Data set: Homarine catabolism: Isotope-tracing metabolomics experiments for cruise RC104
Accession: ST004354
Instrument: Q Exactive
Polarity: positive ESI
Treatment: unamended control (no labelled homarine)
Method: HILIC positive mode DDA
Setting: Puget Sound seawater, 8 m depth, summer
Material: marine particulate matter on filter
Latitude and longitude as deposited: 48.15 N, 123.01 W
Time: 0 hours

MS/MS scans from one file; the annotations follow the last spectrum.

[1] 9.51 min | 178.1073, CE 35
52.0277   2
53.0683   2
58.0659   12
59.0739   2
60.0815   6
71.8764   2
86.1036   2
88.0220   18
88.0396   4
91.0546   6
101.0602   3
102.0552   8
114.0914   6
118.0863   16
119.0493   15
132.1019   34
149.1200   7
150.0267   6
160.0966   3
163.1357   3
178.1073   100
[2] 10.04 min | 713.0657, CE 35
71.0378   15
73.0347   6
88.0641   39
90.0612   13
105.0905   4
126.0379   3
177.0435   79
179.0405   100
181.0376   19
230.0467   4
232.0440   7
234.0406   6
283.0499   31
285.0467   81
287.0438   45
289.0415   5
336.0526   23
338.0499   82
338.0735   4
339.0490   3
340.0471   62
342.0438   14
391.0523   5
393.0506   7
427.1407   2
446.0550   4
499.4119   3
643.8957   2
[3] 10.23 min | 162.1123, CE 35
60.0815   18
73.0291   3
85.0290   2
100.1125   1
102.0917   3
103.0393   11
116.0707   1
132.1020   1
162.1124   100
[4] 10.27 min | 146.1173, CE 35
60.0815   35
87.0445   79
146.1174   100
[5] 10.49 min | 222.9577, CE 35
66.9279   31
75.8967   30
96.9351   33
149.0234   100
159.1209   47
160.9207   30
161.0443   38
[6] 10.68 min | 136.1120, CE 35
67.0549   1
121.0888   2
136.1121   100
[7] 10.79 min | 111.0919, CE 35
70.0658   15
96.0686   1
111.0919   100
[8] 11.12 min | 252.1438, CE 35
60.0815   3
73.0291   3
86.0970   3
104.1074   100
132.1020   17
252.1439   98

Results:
1 (178.1073): C7H16NO4+; most likely C7H15NO4 as [M+H]+. No structure assigned. Likely class: Carboxylic acids and derivatives.
Structure candidates for C7H15NO4 [M+H]+, most likely first: CC(CO)NC(C(=O)O)C(C)O 0.08; CC(NC(C)(C)C(=O)O)C(O)O 0.07; 2-[[(2S)-1,1-dihydroxypropan-2-yl]amino]butanoic acid, CCC(NC(C)C(O)O)C(=O)O 0.04; something else 0.81
2 (713.0657): No annotation.
3 (162.1123): Ion formula C7H16NO3+; adduct and structure open.
4 (146.1173): Ion formula C7H16NO2+; adduct and structure open.
Structure candidates for C7H16NO2 [M]+, most likely first: Deoxycarnitine, C[N+](C)(C)CCCC(=O)O 0.41; Acetylcholine, CC(=O)OCC[N+](C)(C)C 0.32; something else 0.27
5 (222.9577): No confident match or formula.
6 (136.1120): Ion formula C9H14N+; adduct and structure open.
7 (111.0919): Ion formula C6H11N2+; adduct and structure open.
8 (252.1438): Tentative composition C10H22NO6+.
